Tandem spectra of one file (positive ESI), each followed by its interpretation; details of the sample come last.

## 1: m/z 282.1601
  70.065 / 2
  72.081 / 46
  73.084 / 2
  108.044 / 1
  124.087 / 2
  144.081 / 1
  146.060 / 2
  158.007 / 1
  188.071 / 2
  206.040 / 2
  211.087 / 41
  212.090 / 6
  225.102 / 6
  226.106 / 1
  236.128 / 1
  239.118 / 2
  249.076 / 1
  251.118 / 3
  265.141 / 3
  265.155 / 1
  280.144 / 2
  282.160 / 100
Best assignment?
Putatively 8-Hydroxy Mirtazapine (C17H19N3O, [M+H]+): c1(O)cnc2c(c1)Cc1ccccc1C1CN(C)CCN21. Retention time: 143 s.

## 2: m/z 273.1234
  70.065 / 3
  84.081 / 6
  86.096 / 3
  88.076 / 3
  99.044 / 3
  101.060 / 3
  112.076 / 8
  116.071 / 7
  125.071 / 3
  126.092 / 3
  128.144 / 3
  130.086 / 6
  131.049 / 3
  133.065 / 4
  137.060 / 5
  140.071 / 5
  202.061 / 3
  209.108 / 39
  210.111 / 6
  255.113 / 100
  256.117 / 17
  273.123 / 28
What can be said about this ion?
Ion C15H17N2O3+, likely [M+H]+ of C15H16N2O3; structure open. Class: Carboxylic acids and derivatives. Confidence 0.77. Retention time: 144 s.

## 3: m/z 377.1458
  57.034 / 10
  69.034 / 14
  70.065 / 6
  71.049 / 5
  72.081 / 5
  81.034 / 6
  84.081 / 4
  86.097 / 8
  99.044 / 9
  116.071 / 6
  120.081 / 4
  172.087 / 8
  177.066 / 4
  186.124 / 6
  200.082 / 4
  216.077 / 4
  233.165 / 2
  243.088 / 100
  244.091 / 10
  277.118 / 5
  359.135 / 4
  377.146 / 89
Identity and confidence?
C17H20N4O6, [M+H]+: Riboflavin or an isomer (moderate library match). Cc1cc2nc3c(=O)[nH]c(=O)nc-3n(CC(O)C(O)C(O)CO)c2cc1C. (Organoheterocyclic compounds / Pteridines and derivatives). Retention time: 146 s.

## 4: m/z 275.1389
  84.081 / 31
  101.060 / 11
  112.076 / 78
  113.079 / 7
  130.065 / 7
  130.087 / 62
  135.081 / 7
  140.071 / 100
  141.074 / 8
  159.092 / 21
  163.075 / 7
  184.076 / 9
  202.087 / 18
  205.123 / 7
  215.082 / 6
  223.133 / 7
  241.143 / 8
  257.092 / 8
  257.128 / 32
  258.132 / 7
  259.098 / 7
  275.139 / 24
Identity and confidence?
Ion C15H19N2O3+, likely [M+H]+ of C15H18N2O3; structure open. Confidence 0.91. Retention time: 146 s.
Chance of each structure for C15H18N2O3 [M+H]+: 10% O=C(O)CCCCNCC(=O)c1c[nH]c2ccccc12 (in silico); 90% something else

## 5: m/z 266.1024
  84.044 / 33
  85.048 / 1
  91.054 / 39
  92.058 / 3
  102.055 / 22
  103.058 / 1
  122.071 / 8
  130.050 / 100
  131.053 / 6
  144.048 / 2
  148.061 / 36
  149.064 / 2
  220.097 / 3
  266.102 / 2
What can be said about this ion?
Neutral losses: CH2O2 (formic acid (or H2O + CO)) to 220.097. Marker ions: 91.054 benzyl/tropylium. N-Phenylacetylglutamic acid, C13H15NO5, [M+H]+, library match (level 2). SMILES c1(CC(=O)NC(CCC(=O)O)C(=O)O)ccccc1. Retention time: 147 s.

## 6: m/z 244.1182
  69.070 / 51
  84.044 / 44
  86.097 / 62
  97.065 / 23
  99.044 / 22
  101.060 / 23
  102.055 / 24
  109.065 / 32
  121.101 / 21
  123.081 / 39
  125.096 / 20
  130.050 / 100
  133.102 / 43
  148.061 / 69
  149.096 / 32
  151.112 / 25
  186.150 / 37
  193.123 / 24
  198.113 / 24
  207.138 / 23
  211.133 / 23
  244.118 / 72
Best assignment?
Main product ions: 148.061 C5H10NO4+, 133.102 C10H13+, 130.050 C5H8NO3+, 86.097 C5H12N+, 84.044 C4H6NO+, 69.070 C5H9+. Ion C11H18NO5+, likely [M+H]+ of C11H17NO5; structure open. Class: Carboxylic acids and derivatives. Confidence 0.96. Retention time: 148 s.
Chance of each structure for C11H17NO5 [M+H]+: 13% 2-(hex-2-enoylamino)pentanedioic acid, CCCC=CC(=O)NC(CCC(=O)O)C(=O)O (in silico); 5% 2-[[(E)-4-methylpent-2-enoyl]amino]pentanedioic acid, CC(C)C=CC(=O)NC(CCC(=O)O)C(=O)O; 82% something else

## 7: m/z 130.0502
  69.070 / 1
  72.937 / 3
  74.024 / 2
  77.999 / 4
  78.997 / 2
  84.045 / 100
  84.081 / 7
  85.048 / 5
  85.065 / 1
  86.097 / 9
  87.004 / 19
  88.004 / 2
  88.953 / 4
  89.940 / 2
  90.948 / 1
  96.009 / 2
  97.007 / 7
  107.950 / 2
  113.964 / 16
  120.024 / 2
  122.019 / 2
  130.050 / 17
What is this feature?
Composition C5H8NO3+; not identified further. Confidence 0.99. Retention time: 148 s.

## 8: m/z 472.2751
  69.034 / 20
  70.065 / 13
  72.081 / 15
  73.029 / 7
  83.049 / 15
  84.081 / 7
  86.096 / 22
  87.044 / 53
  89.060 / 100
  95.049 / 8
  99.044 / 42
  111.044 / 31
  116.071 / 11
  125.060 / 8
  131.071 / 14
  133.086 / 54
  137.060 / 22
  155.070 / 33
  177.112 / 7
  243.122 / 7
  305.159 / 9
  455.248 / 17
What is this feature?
Composition C20H42NO11+; not identified further. Confidence 0.97. Retention time: 150 s.

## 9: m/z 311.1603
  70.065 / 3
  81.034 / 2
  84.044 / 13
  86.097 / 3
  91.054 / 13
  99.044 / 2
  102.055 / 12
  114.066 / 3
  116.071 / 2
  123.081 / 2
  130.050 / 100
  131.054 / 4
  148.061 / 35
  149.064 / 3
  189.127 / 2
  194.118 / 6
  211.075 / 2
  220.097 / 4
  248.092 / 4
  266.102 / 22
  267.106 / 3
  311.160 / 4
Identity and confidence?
Fragments: 266.102 C13H16NO5+, 148.061 C5H10NO4+, 130.050 C5H8NO3+, 102.055 C4H8NO2+, 91.054 C7H7+, 84.044 C4H6NO+. Ion C15H23N2O5+, likely [M+NH4]+ of C15H19NO5; structure open. Class: Carboxylic acids and derivatives. Confidence 0.85. Retention time: 151 s.
Chance of each structure for C15H19NO5 [M+NH4]+: 18% 2-(2-phenylbutanoylamino)pentanedioic acid, CCC(C(=O)NC(CCC(=O)O)C(=O)O)c1ccccc1; 14% 2-(4-phenylbutanoylamino)pentanedioic acid, O=C(O)CCC(NC(=O)CCCc1ccccc1)C(=O)O; 68% something else

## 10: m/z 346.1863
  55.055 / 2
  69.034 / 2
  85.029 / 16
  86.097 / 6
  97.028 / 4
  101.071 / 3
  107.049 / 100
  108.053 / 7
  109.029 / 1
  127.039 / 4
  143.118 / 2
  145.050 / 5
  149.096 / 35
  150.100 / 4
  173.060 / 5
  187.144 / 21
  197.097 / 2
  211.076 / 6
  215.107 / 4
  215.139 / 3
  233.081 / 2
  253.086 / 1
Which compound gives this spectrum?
Composition C16H28NO7+; not identified further. Class: Fatty Acyls. Confidence 1.00. Retention time: 151 s.

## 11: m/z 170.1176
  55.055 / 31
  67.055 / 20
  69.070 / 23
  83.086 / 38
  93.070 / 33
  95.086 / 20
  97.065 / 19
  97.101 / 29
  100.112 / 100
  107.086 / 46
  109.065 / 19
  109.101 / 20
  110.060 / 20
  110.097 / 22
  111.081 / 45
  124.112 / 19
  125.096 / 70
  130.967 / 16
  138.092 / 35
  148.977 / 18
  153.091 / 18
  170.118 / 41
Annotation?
Composition C9H16NO2+; not identified further. Confidence 1.00. Retention time: 151 s.

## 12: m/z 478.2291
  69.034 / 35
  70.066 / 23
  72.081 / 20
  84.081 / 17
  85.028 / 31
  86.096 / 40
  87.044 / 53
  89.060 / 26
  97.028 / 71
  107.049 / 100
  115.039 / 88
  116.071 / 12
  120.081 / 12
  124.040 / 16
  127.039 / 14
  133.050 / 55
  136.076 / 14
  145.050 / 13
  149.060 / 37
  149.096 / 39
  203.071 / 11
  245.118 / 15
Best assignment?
Fragments: 115.039 C5H7O3+, 107.049 C7H7O+. Composition C21H36NO11+; not identified further. Class: Fatty Acyls. Confidence 1.00. Retention time: 153 s.

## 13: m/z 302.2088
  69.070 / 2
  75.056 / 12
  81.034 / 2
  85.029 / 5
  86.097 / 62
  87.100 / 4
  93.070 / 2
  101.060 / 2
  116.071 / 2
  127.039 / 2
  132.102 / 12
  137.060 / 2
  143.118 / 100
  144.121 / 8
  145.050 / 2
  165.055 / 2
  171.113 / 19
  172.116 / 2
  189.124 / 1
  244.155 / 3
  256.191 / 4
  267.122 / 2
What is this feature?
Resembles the [M+H]+ spectrum of ValylIsoleucine (CCC(C)C(NC(=O)C(N)C(C)C)C(=O)O, m/z 231.1703); the precursor differs by +C3H5NO. So [M+H]+ of C14H27N3O4. Treat the relationship as a lead only. Retention time: 154 s.

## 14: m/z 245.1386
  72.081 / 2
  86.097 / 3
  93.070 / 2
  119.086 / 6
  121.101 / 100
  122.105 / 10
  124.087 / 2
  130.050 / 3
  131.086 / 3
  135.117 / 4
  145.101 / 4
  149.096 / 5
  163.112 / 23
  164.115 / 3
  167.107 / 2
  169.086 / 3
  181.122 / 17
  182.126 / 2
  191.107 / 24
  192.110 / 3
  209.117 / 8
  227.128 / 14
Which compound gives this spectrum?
Ion C12H21O5+, likely [M+H]+ of C12H20O5; structure open. Confidence 0.99. Retention time: 155 s.

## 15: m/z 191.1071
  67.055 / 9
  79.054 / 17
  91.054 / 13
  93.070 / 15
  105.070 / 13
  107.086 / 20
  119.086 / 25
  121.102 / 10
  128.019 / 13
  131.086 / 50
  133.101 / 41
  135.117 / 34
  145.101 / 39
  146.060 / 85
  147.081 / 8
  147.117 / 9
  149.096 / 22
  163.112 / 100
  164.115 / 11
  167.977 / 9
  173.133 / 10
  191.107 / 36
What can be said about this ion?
Fragments: 163.112 C11H15O+, 145.101 C11H13+, 133.101 C10H13+, 131.086 C10H11+. Composition C12H15O2+; not identified further. Confidence 0.99. Retention time: 155 s.

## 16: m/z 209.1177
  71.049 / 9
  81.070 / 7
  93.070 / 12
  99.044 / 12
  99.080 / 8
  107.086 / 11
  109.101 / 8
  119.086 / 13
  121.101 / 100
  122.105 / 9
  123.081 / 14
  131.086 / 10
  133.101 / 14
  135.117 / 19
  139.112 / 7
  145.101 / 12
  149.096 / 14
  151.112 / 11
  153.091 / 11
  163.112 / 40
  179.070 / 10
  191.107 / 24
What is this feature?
Composition C12H17O3+; not identified further. Confidence 1.00. Retention time: 155 s.

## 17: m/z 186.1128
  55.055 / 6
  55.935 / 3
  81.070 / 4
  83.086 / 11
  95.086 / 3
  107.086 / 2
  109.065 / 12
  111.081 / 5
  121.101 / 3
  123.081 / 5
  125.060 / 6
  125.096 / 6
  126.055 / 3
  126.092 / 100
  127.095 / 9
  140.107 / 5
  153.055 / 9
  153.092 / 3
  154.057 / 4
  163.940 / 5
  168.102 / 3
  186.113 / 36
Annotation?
Composition C9H16NO3+; not identified further. Confidence 0.99. Retention time: 157 s.

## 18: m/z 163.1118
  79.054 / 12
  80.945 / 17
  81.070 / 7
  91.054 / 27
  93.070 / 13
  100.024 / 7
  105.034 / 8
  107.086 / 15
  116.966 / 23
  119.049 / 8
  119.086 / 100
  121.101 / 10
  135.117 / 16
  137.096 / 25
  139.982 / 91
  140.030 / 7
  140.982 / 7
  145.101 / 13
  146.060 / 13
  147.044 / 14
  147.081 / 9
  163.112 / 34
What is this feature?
Composition C11H15O+; not identified further. Confidence 1.00. Retention time: 158 s.

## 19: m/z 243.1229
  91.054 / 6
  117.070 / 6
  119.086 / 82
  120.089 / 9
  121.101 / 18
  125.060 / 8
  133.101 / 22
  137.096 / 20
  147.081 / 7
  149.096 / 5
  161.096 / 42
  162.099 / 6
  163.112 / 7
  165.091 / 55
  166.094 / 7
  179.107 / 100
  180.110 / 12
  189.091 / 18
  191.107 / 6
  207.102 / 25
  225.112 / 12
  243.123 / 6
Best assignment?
Fragments: 179.107 C11H15O2+, 119.086 C9H11+. Composition C12H19O5+; not identified further. Confidence 1.00. Retention time: 158 s.

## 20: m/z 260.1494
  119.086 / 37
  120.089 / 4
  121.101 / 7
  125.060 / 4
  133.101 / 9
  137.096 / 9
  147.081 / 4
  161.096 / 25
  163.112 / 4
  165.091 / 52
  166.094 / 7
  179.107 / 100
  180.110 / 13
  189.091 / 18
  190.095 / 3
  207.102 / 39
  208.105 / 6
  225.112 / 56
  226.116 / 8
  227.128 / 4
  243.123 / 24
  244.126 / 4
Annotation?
Composition C12H22NO5+; not identified further. Confidence 1.00. Retention time: 158 s.

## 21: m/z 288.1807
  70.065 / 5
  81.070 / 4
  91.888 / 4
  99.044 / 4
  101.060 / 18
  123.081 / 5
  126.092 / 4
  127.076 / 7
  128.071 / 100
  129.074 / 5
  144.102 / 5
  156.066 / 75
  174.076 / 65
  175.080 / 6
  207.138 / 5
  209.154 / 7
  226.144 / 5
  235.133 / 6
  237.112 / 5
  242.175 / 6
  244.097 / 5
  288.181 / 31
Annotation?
Main product ions: 209.154 C13H21O2+, 174.076 C7H12NO4+, 156.066 C7H10NO3+, 128.071 C6H10NO2+, 127.076 C7H11O2+, 101.060 C5H9O2+. Ion C14H26NO5+, likely [M+H]+ of C14H25NO5; structure open. Class: Carboxylic acids and derivatives. Confidence 0.87. Retention time: 159 s.

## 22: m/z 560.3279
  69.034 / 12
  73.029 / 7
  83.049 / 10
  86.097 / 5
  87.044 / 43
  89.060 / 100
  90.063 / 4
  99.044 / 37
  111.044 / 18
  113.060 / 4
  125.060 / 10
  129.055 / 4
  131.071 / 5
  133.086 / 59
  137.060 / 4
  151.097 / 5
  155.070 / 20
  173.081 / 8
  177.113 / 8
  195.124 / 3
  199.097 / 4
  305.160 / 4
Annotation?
Ion C24H50NO13+, likely [M+NH4]+ of C24H46O13; structure open. Confidence 0.98. Retention time: 159 s.

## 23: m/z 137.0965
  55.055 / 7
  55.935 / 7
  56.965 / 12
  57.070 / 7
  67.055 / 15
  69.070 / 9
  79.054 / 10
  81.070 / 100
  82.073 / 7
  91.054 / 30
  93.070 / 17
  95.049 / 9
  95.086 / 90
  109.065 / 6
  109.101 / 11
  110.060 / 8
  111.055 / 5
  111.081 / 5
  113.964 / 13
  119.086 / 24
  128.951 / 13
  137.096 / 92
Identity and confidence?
Fragment formulas: 95.086 C7H11+, 81.070 C6H9+. Composition C9H13O+; not identified further. Confidence 1.00. May be an in-source fragment of scan 18. Retention time: 160 s.

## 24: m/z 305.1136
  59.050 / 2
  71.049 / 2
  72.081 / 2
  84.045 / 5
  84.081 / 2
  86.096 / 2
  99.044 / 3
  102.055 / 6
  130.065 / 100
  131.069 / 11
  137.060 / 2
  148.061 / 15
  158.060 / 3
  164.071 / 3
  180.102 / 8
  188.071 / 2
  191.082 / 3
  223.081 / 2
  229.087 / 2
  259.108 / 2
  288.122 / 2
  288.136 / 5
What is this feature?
Fragments: 259.108 C14H15N2O3+, 158.060 C10H8NO+, 148.061 C5H10NO4+, 130.065 C9H8N+, 102.055 C4H8NO2+, 84.045 C4H6NO+. Formula C15H16N2O5, ion [M+H]+. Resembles Indole-3-acetyl-L-glutamic acid (O=C(O)CCC(NC(=O)Cc1c[nH]c2ccccc12)C(=O)O) but not peak for peak; possibly an isomer. (Organic acids and derivatives > Carboxylic acids and derivatives). Retention time: 163 s.

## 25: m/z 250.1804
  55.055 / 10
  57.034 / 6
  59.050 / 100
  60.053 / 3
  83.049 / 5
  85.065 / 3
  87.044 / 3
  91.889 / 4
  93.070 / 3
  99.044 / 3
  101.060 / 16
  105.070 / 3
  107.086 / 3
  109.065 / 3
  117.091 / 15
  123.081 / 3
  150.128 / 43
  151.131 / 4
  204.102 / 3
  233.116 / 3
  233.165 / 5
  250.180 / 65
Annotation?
Composition C15H24NO2+; not identified further. Confidence 1.00. Retention time: 163 s.

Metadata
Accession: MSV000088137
